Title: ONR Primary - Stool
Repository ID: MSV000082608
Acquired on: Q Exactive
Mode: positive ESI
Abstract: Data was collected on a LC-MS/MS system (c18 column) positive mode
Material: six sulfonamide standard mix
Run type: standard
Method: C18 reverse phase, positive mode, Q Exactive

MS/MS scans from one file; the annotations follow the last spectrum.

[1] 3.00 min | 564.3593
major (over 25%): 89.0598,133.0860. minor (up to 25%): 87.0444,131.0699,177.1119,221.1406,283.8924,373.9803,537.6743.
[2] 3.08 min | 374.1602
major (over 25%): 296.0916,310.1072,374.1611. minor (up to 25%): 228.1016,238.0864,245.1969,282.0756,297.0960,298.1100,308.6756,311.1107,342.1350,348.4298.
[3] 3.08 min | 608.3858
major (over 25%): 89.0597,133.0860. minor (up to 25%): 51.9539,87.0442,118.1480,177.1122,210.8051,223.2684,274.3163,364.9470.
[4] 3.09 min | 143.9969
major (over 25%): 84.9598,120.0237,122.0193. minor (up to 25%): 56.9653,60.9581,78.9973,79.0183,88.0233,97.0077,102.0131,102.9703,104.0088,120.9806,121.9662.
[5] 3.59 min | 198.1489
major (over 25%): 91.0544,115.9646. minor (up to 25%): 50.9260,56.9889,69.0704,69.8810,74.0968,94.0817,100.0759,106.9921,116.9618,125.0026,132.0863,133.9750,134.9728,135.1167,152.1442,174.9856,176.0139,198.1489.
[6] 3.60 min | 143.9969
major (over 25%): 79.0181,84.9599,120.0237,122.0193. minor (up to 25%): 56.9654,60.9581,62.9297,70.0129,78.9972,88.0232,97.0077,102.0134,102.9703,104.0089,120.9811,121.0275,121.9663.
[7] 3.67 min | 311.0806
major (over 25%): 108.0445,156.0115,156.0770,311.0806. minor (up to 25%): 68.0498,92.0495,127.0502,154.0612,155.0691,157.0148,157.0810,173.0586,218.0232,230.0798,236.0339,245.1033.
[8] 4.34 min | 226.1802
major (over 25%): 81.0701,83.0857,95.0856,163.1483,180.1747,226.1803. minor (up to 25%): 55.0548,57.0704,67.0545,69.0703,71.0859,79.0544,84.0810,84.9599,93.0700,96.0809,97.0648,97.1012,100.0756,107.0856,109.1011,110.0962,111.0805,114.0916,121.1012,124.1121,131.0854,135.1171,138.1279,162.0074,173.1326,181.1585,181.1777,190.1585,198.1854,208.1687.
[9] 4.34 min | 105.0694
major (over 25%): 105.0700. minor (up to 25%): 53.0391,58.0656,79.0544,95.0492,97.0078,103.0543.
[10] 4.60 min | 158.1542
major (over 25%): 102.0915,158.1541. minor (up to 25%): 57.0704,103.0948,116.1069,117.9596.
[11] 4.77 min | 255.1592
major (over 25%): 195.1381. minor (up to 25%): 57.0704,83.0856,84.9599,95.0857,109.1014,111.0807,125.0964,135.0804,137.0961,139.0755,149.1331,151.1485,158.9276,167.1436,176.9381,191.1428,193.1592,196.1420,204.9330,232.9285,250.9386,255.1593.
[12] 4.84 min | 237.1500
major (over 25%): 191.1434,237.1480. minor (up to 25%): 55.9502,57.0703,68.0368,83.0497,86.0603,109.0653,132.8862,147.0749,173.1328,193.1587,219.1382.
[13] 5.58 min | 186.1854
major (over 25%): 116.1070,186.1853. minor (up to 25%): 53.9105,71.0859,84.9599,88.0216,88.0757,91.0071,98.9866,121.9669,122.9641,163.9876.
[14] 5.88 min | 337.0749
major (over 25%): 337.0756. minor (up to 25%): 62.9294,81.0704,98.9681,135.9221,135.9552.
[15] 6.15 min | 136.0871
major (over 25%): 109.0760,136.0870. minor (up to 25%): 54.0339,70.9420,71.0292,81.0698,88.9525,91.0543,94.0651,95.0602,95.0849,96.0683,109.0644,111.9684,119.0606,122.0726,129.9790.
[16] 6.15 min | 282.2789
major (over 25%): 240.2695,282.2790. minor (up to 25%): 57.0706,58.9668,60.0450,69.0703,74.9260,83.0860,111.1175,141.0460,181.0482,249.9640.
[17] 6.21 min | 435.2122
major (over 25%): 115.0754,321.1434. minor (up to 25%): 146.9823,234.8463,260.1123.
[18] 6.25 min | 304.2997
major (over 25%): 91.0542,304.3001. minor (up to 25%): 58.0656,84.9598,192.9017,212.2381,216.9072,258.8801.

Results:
1 (564.3593): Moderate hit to dodecaethylene glycol, OCCOCCOCCOCCOCCOCCOCCOCCOCCOCCOCCOCCO; C24H50O13 as [M+NH4]+. The formula is firmer than the structure. Compound class: Organic oxygen compounds / Organooxygen compounds.
2 (374.1602): C20H24NO6+; most likely C20H23NO6 as [M+H]+. No structure assigned. Estimated probability 0.95.
3 (608.3858): Best structure, with high confidence: HO-PEG13-OH, OCCOCCOCCOCCOCCOCCOCCOCCOCCOCCOCCOCCOCCO (C26H54O14, [M+NH4]+). Likely class: Organooxygen compounds.
Chance of each structure for C26H54O14 [M+NH4]+: HO-PEG13-OH, OCCOCCOCCOCCOCCOCCOCCOCCOCCOCCOCCOCCOCCO: 0.96; other: 0.04
4 (143.9969): Unknown.
5 (198.1489): Composition C11H20NO2+; not identified further. Likely class: Benzene and substituted derivatives. Estimated probability 0.99.
6 (143.9969): Unassigned.
7 (311.0806): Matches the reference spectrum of Sulfadimethoxine. Formula C12H14N4O4S, ion [M+H]+, structure COc1cc(NS(=O)(=O)c2ccc(N)cc2)nc(OC)n1. (Benzenoids / Benzene and substituted derivatives)
8 (226.1802): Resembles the [M+H-H2O]+ spectrum of FA 13:1;O2 (m/z 227.1642); the precursor differs by +HN -O. Ion formula C13H24NO2+. Reads as O replaced by NH (such as acid to amide). The link is tentative.
9 (105.0694): Composition C8H9+; not identified further. Estimated probability 1.00.
10 (158.1542): C9H20NO+; most likely C9H19NO as [M+H]+. No structure assigned.
11 (255.1592): C14H23O4+; most likely C14H22O4 as [M+H]+. No structure assigned. Estimated probability 0.89.
12 (237.1500): C14H21O3+; most likely C14H20O3 as [M+H]+. No structure assigned.
13 (186.1854): C11H24NO+; most likely C11H23NO as [M+H]+. No structure assigned.
Chance of each structure for C11H23NO [M+H]+: CCC(C)CNC(=O)C(C)C(C)C (in silico): 0.12; N-[(2S)-2-methylbutyl]hexanamide, CCCCCC(=O)NCC(C)CC: 0.08; 3-methyl-N-(2-methylbutyl)pentanamide, CCC(C)CNC(=O)CC(C)CC: 0.08; N-pentylhexanamide, CCCCCNC(=O)CCCCC: 0.07; other: 0.65
14 (337.0749): Unknown.
15 (136.0871): Composition C7H10N3+; not identified further. Estimated probability 1.00.
16 (282.2789): C18H36NO+; most likely C18H35NO as [M+H]+. No structure assigned.
17 (435.2122): C18H37NaO8P+; most likely C18H37O8P as [M+Na]+. No structure assigned. Likely class: Organic phosphoric acids and derivatives.
Chance of each structure for C18H37O8P [M+Na]+: bis(2-butoxyethyl) 2-(4-oxobutoxy)ethyl phosphate, CCCCOCCOP(=O)(OCCOCCCC)OCCOCCCC=O: 0.11; CCCCOCCOP(=O)(OCCOCCCC)OCCOC(=O)CCC (in silico): 0.08; CCCCOCCOP(=O)(OCCOCCCC)OCCOC(=O)C(C)C (in silico): 0.03; other: 0.78
18 (304.2997): [M]+ of C21H38N: Benzododecinium, CCCCCCCCCCCC[N+](C)(C)Cc1ccccc1, or an isomer much like it. Likely class: Benzene and substituted derivatives. Estimated probability 0.94.
Chance of each structure for C21H38N [M]+: Benzododecinium, CCCCCCCCCCCC[N+](C)(C)Cc1ccccc1: 0.94; other: 0.06
